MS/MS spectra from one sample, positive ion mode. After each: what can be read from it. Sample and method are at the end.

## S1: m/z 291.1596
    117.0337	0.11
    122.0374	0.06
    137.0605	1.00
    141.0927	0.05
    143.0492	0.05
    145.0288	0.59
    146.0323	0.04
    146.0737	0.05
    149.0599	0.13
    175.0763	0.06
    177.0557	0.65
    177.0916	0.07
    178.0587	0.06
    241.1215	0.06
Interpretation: Ion C17H23O4+, likely [M+H]+ of C17H22O4; structure open. Confidence 0.89. It comes off at 416 s.
Possible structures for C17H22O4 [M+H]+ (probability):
- 44% [6]-Dehydrogingerdione, CCCCCC(=O)CC(=O)C=Cc1ccc(O)c(OC)c1
- 5% COc1cc(C=CC(=O)CC(=O)CC(C)(C)C)ccc1O
- 51% none of these
Peaks:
- 177.0916 = C11H13O2+
- 177.0557 = C10H9O3+
- 175.0763 = C11H11O2+
- 149.0599 = C9H9O2+
- 145.0288 = C9H5O2+
- 143.0492 = C10H7O+
- 117.0337 = C8H5O+

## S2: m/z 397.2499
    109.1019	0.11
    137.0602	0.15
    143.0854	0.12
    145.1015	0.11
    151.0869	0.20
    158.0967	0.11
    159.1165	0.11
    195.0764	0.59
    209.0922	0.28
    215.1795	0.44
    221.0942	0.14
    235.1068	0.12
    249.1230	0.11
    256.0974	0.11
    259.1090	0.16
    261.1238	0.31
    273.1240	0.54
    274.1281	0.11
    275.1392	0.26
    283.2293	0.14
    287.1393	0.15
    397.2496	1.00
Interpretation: Best ion formula, uncertain: C24H33N2O3+. Confidence 0.79. It comes off at 405 s.
Peaks:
- 397.2496 = C24H33N2O3+ (precursor)
- 287.1393 = C16H19N2O3+
- 283.2293 = C20H29N+•
- 275.1392 = C15H19N2O3+
- 273.1240 = C15H17N2O3+
- 261.1238 = C14H17N2O3+
- 259.1090 = C14H15N2O3+
- 256.0974 = C15H14NO3+
- 249.1230 = C13H17N2O3+
- 215.1795 = C16H23+
- 209.0922 = C10H13N2O3+
- 195.0764 = C9H11N2O3+
- 159.1165 = C12H15+
- 158.0967 = C11H12N+
- 151.0869 = C8H11N2O+
- 145.1015 = C11H13+
- 143.0854 = C11H11+
- 109.1019 = C8H13+

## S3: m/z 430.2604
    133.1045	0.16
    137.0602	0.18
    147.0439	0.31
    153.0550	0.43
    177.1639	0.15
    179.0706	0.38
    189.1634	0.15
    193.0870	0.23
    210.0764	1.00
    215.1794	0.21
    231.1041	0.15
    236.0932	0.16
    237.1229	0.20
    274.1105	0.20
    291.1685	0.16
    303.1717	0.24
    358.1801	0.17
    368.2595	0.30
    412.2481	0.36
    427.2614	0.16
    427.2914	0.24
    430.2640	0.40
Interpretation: Best ion formula, uncertain: C25H36NO5+. Confidence 0.84. It comes off at 411 s.
Peaks:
- 430.2640 = C25H36NO5+ (precursor)
- 412.2481 = C25H34NO4+
- 368.2595 = C24H34NO2+
- 358.1801 = C21H26O5+•
- 236.0932 = C12H14NO4+
- 231.1041 = C17H13N+•
- 215.1794 = C16H23+
- 210.0764 = C10H12NO4+
- 193.0870 = C11H13O3+
- 189.1634 = C14H21+
- 179.0706 = C10H11O3+
- 177.1639 = C13H21+
- 153.0550 = C8H9O3+
- 147.0439 = C9H7O2+

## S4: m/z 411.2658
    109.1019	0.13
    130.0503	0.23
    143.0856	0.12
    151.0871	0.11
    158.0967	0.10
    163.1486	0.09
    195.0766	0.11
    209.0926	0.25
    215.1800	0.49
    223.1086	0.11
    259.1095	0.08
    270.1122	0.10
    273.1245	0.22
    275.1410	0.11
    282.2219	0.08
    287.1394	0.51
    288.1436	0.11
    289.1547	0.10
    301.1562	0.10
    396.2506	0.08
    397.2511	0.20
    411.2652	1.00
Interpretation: Best ion formula, uncertain: C25H35N2O3+. Confidence 0.52. It comes off at 406 s.
Peaks:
- 411.2652 = C25H35N2O3+ (precursor)
- 397.2511 = C24H33N2O3+
- 301.1562 = C17H21N2O3+
- 289.1547 = C16H21N2O3+
- 287.1394 = C16H19N2O3+
- 282.2219 = C20H28N+
- 275.1410 = C15H19N2O3+
- 273.1245 = C15H17N2O3+
- 270.1122 = C16H16NO3+
- 259.1095 = C14H15N2O3+
- 223.1086 = C11H15N2O3+
- 215.1800 = C16H23+
- 209.0926 = C10H13N2O3+
- 195.0766 = C9H11N2O3+
- 163.1486 = C12H19+
- 158.0967 = C11H12N+
- 151.0871 = C8H11N2O+
- 143.0856 = C11H11+
- 130.0503 = C5H8NO3+
- 109.1019 = C8H13+

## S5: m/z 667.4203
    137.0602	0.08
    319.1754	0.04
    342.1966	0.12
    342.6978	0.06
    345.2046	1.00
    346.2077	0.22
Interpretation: Composition C38H60NaO8+; not identified further. Confidence 1.00. It comes off at 397 s.
Peaks:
- 345.2046 = C19H30NaO4+
- 319.1754 = C15H27O7+

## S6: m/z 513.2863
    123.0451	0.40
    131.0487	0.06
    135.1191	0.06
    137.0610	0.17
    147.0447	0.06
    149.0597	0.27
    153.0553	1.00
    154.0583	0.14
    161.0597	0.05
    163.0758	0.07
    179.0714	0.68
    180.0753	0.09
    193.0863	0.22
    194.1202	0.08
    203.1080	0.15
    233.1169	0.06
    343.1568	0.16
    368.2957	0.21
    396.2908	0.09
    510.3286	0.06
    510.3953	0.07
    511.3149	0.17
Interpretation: Composition C30H41O7+; not identified further. Confidence 0.97. It comes off at 414 s.
Peaks:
- 233.1169 = C14H17O3+
- 203.1080 = C13H15O2+
- 193.0863 = C11H13O3+
- 179.0714 = C10H11O3+
- 163.0758 = C10H11O2+
- 161.0597 = C10H9O2+
- 153.0553 = C8H9O3+
- 149.0597 = C9H9O2+
- 147.0447 = C9H7O2+
- 131.0487 = C9H7O+
- 123.0451 = C7H7O2+

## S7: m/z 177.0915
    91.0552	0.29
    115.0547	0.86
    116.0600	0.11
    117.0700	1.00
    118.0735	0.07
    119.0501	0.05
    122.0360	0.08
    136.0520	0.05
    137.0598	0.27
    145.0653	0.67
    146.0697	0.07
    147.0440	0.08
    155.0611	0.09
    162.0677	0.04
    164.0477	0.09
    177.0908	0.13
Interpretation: Composition C11H13O2+; not identified further. Confidence 1.00. It comes off at 396 s.
Peaks:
- 177.0908 = C11H13O2+ (precursor)
- 147.0440 = C9H7O2+
- 145.0653 = C10H9O+
- 119.0501 = C8H7O+
- 117.0700 = C9H9+
- 115.0547 = C9H7+
- 91.0552 = C7H7+

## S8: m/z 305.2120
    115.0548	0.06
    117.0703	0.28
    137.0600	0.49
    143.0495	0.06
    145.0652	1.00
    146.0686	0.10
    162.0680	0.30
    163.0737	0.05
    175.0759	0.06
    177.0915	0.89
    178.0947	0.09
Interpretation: Composition C19H29O3+; not identified further. Class: Phenols. Confidence 1.00. It comes off at 396 s.
Peaks:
- 177.0915 = C11H13O2+
- 175.0759 = C11H11O2+
- 162.0680 = C10H10O2+•
- 145.0652 = C10H9O+
- 143.0495 = C10H7O+
- 117.0703 = C9H9+
- 115.0548 = C9H7+

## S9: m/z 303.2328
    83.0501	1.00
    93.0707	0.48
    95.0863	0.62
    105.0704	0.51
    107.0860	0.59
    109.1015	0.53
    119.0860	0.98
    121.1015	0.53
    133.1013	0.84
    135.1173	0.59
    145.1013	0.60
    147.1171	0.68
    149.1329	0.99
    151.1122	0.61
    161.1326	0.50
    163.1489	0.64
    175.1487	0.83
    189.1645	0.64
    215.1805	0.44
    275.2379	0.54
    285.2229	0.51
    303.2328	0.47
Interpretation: Composition C20H31O2+; not identified further. Confidence 1.00. It comes off at 404 s.
Peaks:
- 303.2328 = C20H31O2+ (precursor)
- 285.2229 = C20H29O+
- 275.2379 = C19H31O+
- 215.1805 = C16H23+
- 189.1645 = C14H21+
- 175.1487 = C13H19+
- 163.1489 = C12H19+
- 161.1326 = C12H17+
- 151.1122 = C10H15O+
- 149.1329 = C11H17+
- 147.1171 = C11H15+
- 145.1013 = C11H13+
- 135.1173 = C10H15+
- 133.1013 = C10H13+
- 121.1015 = C9H13+
- 119.0860 = C9H11+
- 109.1015 = C8H13+
- 107.0860 = C8H11+
- 105.0704 = C8H9+
- 95.0863 = C7H11+
- 93.0707 = C7H9+
- 83.0501 = C5H7O+

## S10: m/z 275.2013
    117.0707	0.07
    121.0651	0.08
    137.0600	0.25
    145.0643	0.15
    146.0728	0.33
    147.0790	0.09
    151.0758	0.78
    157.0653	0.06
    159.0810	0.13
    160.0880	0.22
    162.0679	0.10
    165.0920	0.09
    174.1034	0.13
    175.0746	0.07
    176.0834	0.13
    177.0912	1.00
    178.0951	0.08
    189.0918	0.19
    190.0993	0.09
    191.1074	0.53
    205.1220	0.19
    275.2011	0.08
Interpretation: Composition C18H27O2+; not identified further. Confidence 0.99. It comes off at 400 s.
Possible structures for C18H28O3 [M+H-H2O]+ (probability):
- 10% CCCCCCCC(O)C=Cc1ccc(OC)c(OC)c1 (in silico)
- 90% none of these
Peaks:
- 275.2011 = C18H27O2+ (precursor)
- 205.1220 = C13H17O2+
- 191.1074 = C12H15O2+
- 189.0918 = C12H13O2+
- 177.0912 = C11H13O2+
- 176.0834 = C11H12O2+•
- 174.1034 = C12H14O+•
- 165.0920 = C10H13O2+
- 162.0679 = C10H10O2+•
- 160.0880 = C11H12O+•
- 159.0810 = C11H11O+
- 151.0758 = C9H11O2+
- 146.0728 = C10H10O+•
- 145.0643 = C10H9O+
- 121.0651 = C8H9O+
- 117.0707 = C9H9+

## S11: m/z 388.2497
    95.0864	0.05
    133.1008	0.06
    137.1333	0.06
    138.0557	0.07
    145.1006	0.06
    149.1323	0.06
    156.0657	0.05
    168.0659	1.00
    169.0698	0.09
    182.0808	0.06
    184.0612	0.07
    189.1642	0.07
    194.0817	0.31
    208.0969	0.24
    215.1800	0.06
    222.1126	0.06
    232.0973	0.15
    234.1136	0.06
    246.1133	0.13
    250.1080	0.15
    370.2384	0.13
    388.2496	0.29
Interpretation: Ion C23H34NO4+, likely [M+H]+ of C23H33NO4; structure open. Confidence 0.82. It comes off at 413 s.
Peaks:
- 388.2496 = C23H34NO4+ (precursor)
- 370.2384 = C23H32NO3+
- 250.1080 = C13H16NO4+
- 246.1133 = C14H16NO3+
- 234.1136 = C13H16NO3+
- 232.0973 = C13H14NO3+
- 222.1126 = C12H16NO3+
- 215.1800 = C16H23+
- 208.0969 = C11H14NO3+
- 194.0817 = C10H12NO3+
- 189.1642 = C14H21+
- 184.0612 = C8H10NO4+
- 182.0808 = C9H12NO3+
- 168.0659 = C8H10NO3+
- 156.0657 = C7H10NO3+
- 149.1323 = C11H17+
- 138.0557 = C7H8NO2+
- 137.1333 = C10H17+
- 133.1008 = C10H13+
- 95.0864 = C7H11+

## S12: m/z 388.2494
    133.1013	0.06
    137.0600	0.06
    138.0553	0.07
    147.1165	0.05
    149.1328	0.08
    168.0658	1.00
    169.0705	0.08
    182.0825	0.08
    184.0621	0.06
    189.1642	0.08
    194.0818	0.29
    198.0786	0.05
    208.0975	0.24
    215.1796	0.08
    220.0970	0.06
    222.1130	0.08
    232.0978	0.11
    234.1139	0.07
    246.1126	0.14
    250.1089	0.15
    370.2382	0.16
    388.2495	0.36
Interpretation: Ion C23H34NO4+, likely [M+H]+ of C23H33NO4; structure open. Confidence 0.82. It comes off at 412 s.
Peaks:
- 388.2495 = C23H34NO4+ (precursor)
- 370.2382 = C23H32NO3+
- 250.1089 = C13H16NO4+
- 246.1126 = C14H16NO3+
- 234.1139 = C13H16NO3+
- 232.0978 = C13H14NO3+
- 222.1130 = C12H16NO3+
- 220.0970 = C12H14NO3+
- 215.1796 = C16H23+
- 208.0975 = C11H14NO3+
- 194.0818 = C10H12NO3+
- 189.1642 = C14H21+
- 182.0825 = C9H12NO3+
- 168.0658 = C8H10NO3+
- 149.1328 = C11H17+
- 147.1165 = C11H15+
- 138.0553 = C7H8NO2+
- 133.1013 = C10H13+

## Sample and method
Source given for the study: food metagenome
Acquired on: maXis
Preparation in this study: Standard ethanol extraction; C18 reversed-phase UHPLC; Bruker maXis Impact Q-TOF, positive polarity LC-MS/MS.
Extract: ethanol
Method: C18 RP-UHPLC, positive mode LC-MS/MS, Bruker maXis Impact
Material: raw ginger
Title: GFOP - Food - Plate2 fruit vegetable
Tags: Global FoodOmics, GFOP, Food, fruit, vegetable, microbiome
